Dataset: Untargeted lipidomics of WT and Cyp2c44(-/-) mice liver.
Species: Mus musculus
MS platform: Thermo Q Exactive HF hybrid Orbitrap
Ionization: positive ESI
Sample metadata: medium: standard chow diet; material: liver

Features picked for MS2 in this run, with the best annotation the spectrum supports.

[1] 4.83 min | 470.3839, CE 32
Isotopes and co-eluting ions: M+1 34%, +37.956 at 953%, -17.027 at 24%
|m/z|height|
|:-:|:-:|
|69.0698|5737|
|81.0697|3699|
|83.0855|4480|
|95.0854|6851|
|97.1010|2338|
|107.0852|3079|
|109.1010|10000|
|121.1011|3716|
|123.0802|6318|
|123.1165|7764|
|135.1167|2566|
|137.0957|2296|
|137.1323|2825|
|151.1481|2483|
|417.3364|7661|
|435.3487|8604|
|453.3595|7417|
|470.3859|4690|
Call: Likely formula C27H48O5 ([M+NH4]+, ion C27H52NO5+). (p = 0.83).
Fragment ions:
470.3859 = precursor
453.3595 = C27H49O5+
435.3487 = C27H47O4+
417.3364 = C27H45O3+
151.1481 = C11H19+
137.1323 = C10H17+
137.0957 = C9H13O+
135.1167 = C10H15+
109.1010 = C8H13+
107.0852 = C8H11+
97.1010 = C7H13+
95.0854 = C7H11+
83.0855 = C6H11+
81.0697 = C6H9+
69.0698 = C5H9+

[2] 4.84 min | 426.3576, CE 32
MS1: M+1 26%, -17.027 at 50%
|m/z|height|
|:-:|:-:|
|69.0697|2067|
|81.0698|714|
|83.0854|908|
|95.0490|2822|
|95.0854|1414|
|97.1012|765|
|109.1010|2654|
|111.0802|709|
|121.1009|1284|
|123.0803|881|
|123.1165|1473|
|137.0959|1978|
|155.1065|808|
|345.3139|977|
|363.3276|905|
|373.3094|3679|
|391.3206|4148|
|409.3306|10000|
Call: The ion is C25H48NO4+. (p = 0.95).
Fragment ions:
409.3306 = C25H45O4+
391.3206 = C25H43O3+
373.3094 = C25H41O2+
345.3139 = C24H41O+
155.1065 = C9H15O2+
137.0959 = C9H13O+
111.0802 = C7H11O+
109.1010 = C8H13+
97.1012 = C7H13+
95.0854 = C7H11+
95.0490 = C6H7O+
83.0854 = C6H11+
81.0698 = C6H9+
69.0697 = C5H9+

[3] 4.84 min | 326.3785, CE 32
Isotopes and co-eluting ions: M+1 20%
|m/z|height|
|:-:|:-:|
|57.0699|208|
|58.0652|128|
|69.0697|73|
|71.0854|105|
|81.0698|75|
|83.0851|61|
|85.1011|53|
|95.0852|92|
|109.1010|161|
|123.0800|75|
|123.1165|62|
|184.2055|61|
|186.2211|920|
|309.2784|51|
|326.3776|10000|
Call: Didecyl-dimethylammonium, CCCCCCCCCC[N+](C)(C)CCCCCCCCCC or a close isomer (C22H48N, [M]+). (p = 0.93).
Chance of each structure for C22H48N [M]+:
Didecyl-dimethylammonium, CCCCCCCCCC[N+](C)(C)CCCCCCCCCC: 0.93
not listed: 0.07
Fragment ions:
326.3776 = precursor
186.2211 = C12H28N+
184.2055 = C12H26N+
85.1011 = C6H13+
83.0851 = C6H11+
71.0854 = C5H11+
69.0697 = C5H9+
58.0652 = C3H8N+
57.0699 = C4H9+

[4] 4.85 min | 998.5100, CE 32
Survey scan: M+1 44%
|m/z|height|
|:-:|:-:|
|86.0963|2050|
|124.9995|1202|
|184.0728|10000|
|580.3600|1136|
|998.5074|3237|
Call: Not annotated.

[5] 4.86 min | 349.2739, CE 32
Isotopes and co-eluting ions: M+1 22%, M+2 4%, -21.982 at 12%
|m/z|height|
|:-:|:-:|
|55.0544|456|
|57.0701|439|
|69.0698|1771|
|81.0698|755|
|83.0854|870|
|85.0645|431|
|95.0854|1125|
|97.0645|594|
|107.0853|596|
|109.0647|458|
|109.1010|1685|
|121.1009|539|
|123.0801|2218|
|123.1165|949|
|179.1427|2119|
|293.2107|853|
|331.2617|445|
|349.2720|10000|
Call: The ion is C22H37O3+. (p = 1.00).
Fragment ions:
349.2720 = precursor
331.2617 = C22H35O2+
293.2107 = C18H29O3+
179.1427 = C12H19O+
109.1010 = C8H13+
109.0647 = C7H9O+
107.0853 = C8H11+
97.0645 = C6H9O+
95.0854 = C7H11+
85.0645 = C5H9O+
83.0854 = C6H11+
81.0698 = C6H9+
69.0698 = C5H9+
57.0701 = C4H9+
55.0544 = C4H7+
